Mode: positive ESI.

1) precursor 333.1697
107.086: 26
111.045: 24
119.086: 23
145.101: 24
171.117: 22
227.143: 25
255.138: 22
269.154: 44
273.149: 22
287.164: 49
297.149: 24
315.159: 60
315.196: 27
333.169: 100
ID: Ion formula C19H25O5+; adduct and structure open. (p = 1.00). tR 473 s.
Peaks: 107.086 C8H11+; 111.045 C6H7O2+; 119.086 C9H11+; 171.117 C13H15+; 227.143 C16H19O+; 255.138 C17H19O2+ (C2H6O3 lost); 269.154 C18H21O2+ (CH2O2 + H2O lost); 273.149 C17H21O3+ (C2H4O2 lost); 287.164 C18H23O3+ (CH2O2 lost); 297.149 C19H21O3+ (2 H2O lost); 315.159 C19H23O4+ (H2O lost); 333.169 precursor

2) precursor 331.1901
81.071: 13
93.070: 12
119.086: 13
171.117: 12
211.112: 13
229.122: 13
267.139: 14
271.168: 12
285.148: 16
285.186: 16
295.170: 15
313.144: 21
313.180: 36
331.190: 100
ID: Ion formula C20H27O4+; adduct and structure open. (p = 1.00). tR 461 s.
Peaks: 81.071 C6H9+; 93.070 C7H9+; 119.086 C9H11+; 171.117 C13H15+; 211.112 C15H15O+; 229.122 C15H17O2+; 267.139 C18H19O2+ (C2H8O2 lost); 285.148 C18H21O3+ (C2H6O lost); 285.186 C19H25O2+ (CH2O2 lost); 295.170 C20H23O2+ (2 H2O lost); 313.180 C20H25O3+ (H2O lost); 331.190 precursor

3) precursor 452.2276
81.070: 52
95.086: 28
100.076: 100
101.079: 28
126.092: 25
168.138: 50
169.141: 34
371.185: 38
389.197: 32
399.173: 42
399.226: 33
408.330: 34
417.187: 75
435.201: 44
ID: Ion formula C23H34NO8+; adduct and structure open. (p = 0.98). tR 460 s.
Peaks: 81.070 C6H9+; 95.086 C7H11+; 168.138 C10H18NO+; 389.197 C22H29O6+ (CH5NO2 lost); 399.226 C20H33NO7+•

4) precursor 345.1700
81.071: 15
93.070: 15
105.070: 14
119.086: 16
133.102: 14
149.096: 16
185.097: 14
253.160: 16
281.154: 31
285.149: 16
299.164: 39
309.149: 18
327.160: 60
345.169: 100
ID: Ion formula C20H25O5+; adduct and structure open. (p = 1.00). tR 465 s.
Peaks: 81.071 C6H9+; 93.070 C7H9+; 105.070 C8H9+; 119.086 C9H11+; 149.096 C10H13O+; 185.097 C13H13O+; 253.160 C18H21O+ (C2H4O4 lost); 281.154 C19H21O2+ (CH2O2 + H2O lost); 285.149 C18H21O3+ (C2H4O2 lost); 299.164 C19H23O3+ (CH2O2 lost); 309.149 C20H21O3+ (2 H2O lost); 327.160 C20H23O4+ (H2O lost); 345.169 precursor

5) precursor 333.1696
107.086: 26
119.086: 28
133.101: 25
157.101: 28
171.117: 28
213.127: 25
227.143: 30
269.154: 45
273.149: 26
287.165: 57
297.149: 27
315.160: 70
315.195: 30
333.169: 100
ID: Ion formula C19H25O5+; adduct and structure open. (p = 1.00). tR 467 s.
Peaks: 107.086 C8H11+; 119.086 C9H11+; 157.101 C12H13+; 171.117 C13H15+; 213.127 C15H17O+; 227.143 C16H19O+; 269.154 C18H21O2+ (CH2O2 + H2O lost); 273.149 C17H21O3+ (C2H4O2 lost); 287.165 C18H23O3+ (CH2O2 lost); 297.149 C19H21O3+ (2 H2O lost); 315.160 C19H23O4+ (H2O lost); 333.169 precursor

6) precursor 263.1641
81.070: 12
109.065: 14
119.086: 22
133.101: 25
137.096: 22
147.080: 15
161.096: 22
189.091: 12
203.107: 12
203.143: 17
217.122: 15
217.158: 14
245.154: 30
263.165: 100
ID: Ion formula C16H23O3+; adduct and structure open. (p = 1.00). tR 461 s.
Peaks: 81.070 C6H9+; 109.065 C7H9O+; 119.086 C9H11+; 137.096 C9H13O+; 147.080 C10H11O+; 161.096 C11H13O+; 189.091 C12H13O2+ (C4H10O lost); 203.107 C13H15O2+ (C3H8O lost); 203.143 C14H19O+ (C2H4O2 lost); 217.122 C14H17O2+ (C2H6O lost); 245.154 C16H21O2+ (H2O lost); 263.165 precursor

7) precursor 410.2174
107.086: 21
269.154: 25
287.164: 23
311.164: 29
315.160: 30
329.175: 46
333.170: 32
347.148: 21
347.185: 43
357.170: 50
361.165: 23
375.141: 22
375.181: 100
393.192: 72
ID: Ion C21H32NO7+, likely [M+NH4]+ of C21H28O7; structure open. (p = 0.98). tR 464 s.
Peaks: 107.086 C8H11+; 269.154 C18H21O2+; 287.164 C18H23O3+; 311.164 C20H23O3+ (CH9NO4 lost); 315.160 C19H23O4+ (C2H9NO3 lost); 329.175 C20H25O4+ (CH7NO3 lost); 333.170 C19H25O5+ (C2H7NO2 lost); 357.170 C21H25O5+ (2 H2O + NH3 lost); 361.165 C20H25O6+ (CH7NO lost); 375.181 C21H27O6+ (H2O + NH3 lost); 393.192 C21H29O7+ (NH3 lost)

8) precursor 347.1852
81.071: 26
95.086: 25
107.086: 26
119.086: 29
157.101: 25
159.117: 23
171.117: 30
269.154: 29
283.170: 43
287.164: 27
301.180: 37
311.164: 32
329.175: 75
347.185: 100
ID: Ion formula C20H27O5+; adduct and structure open. (p = 1.00). tR 474 s.
Peaks: 81.071 C6H9+; 95.086 C7H11+; 107.086 C8H11+; 119.086 C9H11+; 157.101 C12H13+; 159.117 C12H15+; 171.117 C13H15+; 269.154 C18H21O2+ (C2H6O3 lost); 283.170 C19H23O2+ (CH2O2 + H2O lost); 287.164 C18H23O3+ (C2H4O2 lost); 301.180 C19H25O3+ (CH2O2 lost); 311.164 C20H23O3+ (2 H2O lost); 329.175 C20H25O4+ (H2O lost); 347.185 precursor

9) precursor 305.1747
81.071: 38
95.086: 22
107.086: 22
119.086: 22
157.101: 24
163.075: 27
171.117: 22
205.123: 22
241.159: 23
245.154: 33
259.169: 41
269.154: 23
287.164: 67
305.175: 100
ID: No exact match. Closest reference: parthenolide, C=C1C(=O)OC2C1CCC(C)=CCCC1(C)OC21 ([M+H]+ 249.1485), shifted by +56.0262 (+C3H4O). Formula C18H24O4, [M+H]+. The scaffold is a hypothesis. tR 466 s.
Peaks: 81.071 C6H9+; 95.086 C7H11+; 107.086 C8H11+; 119.086 C9H11+; 157.101 C12H13+; 171.117 C13H15+; 241.159 C17H21O+ (CH2O2 + H2O lost); 245.154 C16H21O2+ (C2H4O2 lost); 259.169 C17H23O2+ (CH2O2 lost); 269.154 C18H21O2+ (2 H2O lost); 287.164 C18H23O3+ (H2O lost); 305.175 precursor

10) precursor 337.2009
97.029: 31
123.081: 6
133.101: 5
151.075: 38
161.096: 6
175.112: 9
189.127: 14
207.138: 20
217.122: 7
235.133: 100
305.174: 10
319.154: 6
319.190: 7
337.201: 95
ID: Ion C19H29O5+, likely [M+H]+ of C19H28O5; structure open. (p = 0.84). tR 474 s.
Peaks: 97.029 C5H5O2+; 123.081 C8H11O+; 151.075 C9H11O2+; 161.096 C11H13O+; 175.112 C12H15O+; 189.127 C13H17O+; 207.138 C13H19O2+; 217.122 C14H17O2+; 235.133 C14H19O3+; 319.190 C19H27O4+ (H2O lost); 337.201 precursor

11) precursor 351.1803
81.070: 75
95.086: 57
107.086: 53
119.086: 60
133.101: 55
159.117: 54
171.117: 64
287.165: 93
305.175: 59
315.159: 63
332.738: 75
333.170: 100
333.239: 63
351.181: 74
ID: Ion C19H27O6+, likely [M+H]+ of C19H26O6; structure open. (p = 0.86). tR 467 s.
Peaks: 81.070 C6H9+; 95.086 C7H11+; 107.086 C8H11+; 119.086 C9H11+; 159.117 C12H15+; 171.117 C13H15+; 287.165 C18H23O3+ (CH2O2 + H2O lost); 305.175 C18H25O4+ (CH2O2 lost); 315.159 C19H23O4+ (2 H2O lost); 333.170 C19H25O5+ (H2O lost); 351.181 precursor

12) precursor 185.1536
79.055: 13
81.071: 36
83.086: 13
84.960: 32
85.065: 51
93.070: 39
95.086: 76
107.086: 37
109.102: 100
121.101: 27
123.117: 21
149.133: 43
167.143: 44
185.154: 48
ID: Ion C11H21O2+, likely [M+H]+ of C11H20O2; structure open. (p = 0.88). tR 465 s.
Peaks: 79.055 C6H7+; 81.071 C6H9+; 83.086 C6H11+; 85.065 C5H9O+; 93.070 C7H9+ (C4H12O2 lost); 95.086 C7H11+ (C4H10O2 lost); 107.086 C8H11+ (C3H10O2 lost); 109.102 C8H13+ (C3H8O2 lost); 123.117 C9H15+ (C2H6O2 lost); 149.133 C11H17+ (2 H2O lost); 167.143 C11H19O+ (H2O lost); 185.154 precursor

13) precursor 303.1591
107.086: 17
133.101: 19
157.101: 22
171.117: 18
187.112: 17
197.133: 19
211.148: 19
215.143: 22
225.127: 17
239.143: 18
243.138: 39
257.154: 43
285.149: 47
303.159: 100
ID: Ion formula C18H23O4+; adduct and structure open. (p = 1.00). tR 465 s.
Peaks: 107.086 C8H11+; 157.101 C12H13+; 171.117 C13H15+; 187.112 C13H15O+; 197.133 C15H17+; 211.148 C16H19+ (C2H4O4 lost); 215.143 C15H19O+ (C3H4O3 lost); 243.138 C16H19O2+ (C2H4O2 lost); 257.154 C17H21O2+ (CH2O2 lost); 285.149 C18H21O3+ (H2O lost); 303.159 precursor

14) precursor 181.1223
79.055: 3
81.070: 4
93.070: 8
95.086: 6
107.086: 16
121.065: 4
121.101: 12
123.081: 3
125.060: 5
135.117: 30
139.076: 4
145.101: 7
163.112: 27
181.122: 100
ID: [M+H]+, C11H16O2, CC1(C)CCCC2(C)OC(=O)C=C12, Dihydroactinidiolide [level 2]. tR 473 s.
Peaks: 79.055 C6H7+; 81.070 C6H9+; 93.070 C7H9+ (C4H8O2 lost); 95.086 C7H11+ (C4H6O2 lost); 107.086 C8H11+ (C3H6O2 lost); 121.065 C8H9O+ (C3H8O lost); 123.081 C8H11O+ (C3H6O lost); 125.060 C7H9O2+ (C4H8 lost); 135.117 C10H15+ (CH2O2 lost); 139.076 C8H11O2+ (C3H6 lost); 163.112 C11H15O+ (H2O lost); 181.122 precursor

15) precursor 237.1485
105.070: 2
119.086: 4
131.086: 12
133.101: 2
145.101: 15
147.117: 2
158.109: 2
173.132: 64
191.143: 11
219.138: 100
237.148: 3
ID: Ion C14H21O3+, likely [M+H]+ of C14H20O3; structure open. (p = 0.97). tR 468 s.
Peaks: 119.086 C9H11+; 131.086 C10H11+; 173.132 C13H17+ (CH2O2 + H2O lost); 191.143 C13H19O+ (CH2O2 lost); 219.138 C14H19O2+ (H2O lost); 237.148 precursor

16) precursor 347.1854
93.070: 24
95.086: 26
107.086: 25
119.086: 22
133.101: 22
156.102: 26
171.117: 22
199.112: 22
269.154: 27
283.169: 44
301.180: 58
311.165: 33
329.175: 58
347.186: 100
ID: Ion formula C20H27O5+; adduct and structure open. (p = 1.00). tR 468 s.
Peaks: 93.070 C7H9+; 95.086 C7H11+; 107.086 C8H11+; 119.086 C9H11+; 171.117 C13H15+; 199.112 C14H15O+; 269.154 C18H21O2+ (C2H6O3 lost); 283.169 C19H23O2+ (CH2O2 + H2O lost); 301.180 C19H25O3+ (CH2O2 lost); 311.165 C20H23O3+ (2 H2O lost); 329.175 C20H25O4+ (H2O lost); 347.186 precursor

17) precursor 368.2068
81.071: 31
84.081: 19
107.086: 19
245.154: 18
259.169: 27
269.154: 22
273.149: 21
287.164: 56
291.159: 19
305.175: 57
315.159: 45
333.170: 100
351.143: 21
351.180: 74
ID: Ion C19H30NO6+, likely [M+NH4]+ of C19H26O6; structure open. (p = 0.96). tR 461 s.
Peaks: 81.071 C6H9+; 107.086 C8H11+; 245.154 C16H21O2+; 259.169 C17H23O2+; 269.154 C18H21O2+ (CH9NO4 lost); 273.149 C17H21O3+ (C2H9NO3 lost); 287.164 C18H23O3+ (CH7NO3 lost); 291.159 C17H23O4+ (C2H7NO2 lost); 305.175 C18H25O4+ (CH5NO2 lost); 315.159 C19H23O4+ (2 H2O + NH3 lost); 333.170 C19H25O5+ (H2O + NH3 lost); 351.180 C19H27O6+ (NH3 lost)

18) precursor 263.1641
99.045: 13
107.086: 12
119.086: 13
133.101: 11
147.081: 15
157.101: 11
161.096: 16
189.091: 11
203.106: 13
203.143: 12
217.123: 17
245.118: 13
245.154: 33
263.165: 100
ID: Ion formula C16H23O3+; adduct and structure open. (p = 1.00). tR 470 s.
Peaks: 99.045 C5H7O2+; 107.086 C8H11+; 119.086 C9H11+; 147.081 C10H11O+; 157.101 C12H13+; 161.096 C11H13O+; 189.091 C12H13O2+ (C4H10O lost); 203.106 C13H15O2+ (C3H8O lost); 203.143 C14H19O+ (C2H4O2 lost); 217.123 C14H17O2+ (C2H6O lost); 245.154 C16H21O2+ (H2O lost); 263.165 precursor

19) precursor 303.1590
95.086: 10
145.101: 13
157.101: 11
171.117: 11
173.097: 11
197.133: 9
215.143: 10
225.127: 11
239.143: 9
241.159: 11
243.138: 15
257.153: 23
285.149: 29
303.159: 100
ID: Ion formula C18H23O4+; adduct and structure open. (p = 1.00). tR 472 s.
Peaks: 95.086 C7H11+; 157.101 C12H13+; 171.117 C13H15+; 173.097 C12H13O+; 197.133 C15H17+; 215.143 C15H19O+ (C3H4O3 lost); 225.127 C16H17O+ (C2H6O3 lost); 239.143 C17H19O+ (CH2O2 + H2O lost); 241.159 C17H21O+ (CH2O3 lost); 285.149 C18H21O3+ (H2O lost); 303.159 precursor

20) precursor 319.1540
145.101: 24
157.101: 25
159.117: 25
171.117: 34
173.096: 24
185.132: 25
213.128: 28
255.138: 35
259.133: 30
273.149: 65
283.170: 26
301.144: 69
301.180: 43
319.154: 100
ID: Ion formula C18H23O5+; adduct and structure open. (p = 1.00). tR 470 s.
Peaks: 157.101 C12H13+; 159.117 C12H15+; 171.117 C13H15+; 173.096 C12H13O+; 185.132 C14H17+; 213.128 C15H17O+; 259.133 C16H19O3+ (C2H4O2 lost); 273.149 C17H21O3+ (CH2O2 lost); 301.144 C18H21O4+ (H2O lost); 319.154 precursor

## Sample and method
Source given for the study: environmental samples
MS platform: Q Exactive
Preparation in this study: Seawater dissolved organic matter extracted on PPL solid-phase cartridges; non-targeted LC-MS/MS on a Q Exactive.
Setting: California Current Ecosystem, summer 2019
Extract: PPL solid-phase extraction
Material: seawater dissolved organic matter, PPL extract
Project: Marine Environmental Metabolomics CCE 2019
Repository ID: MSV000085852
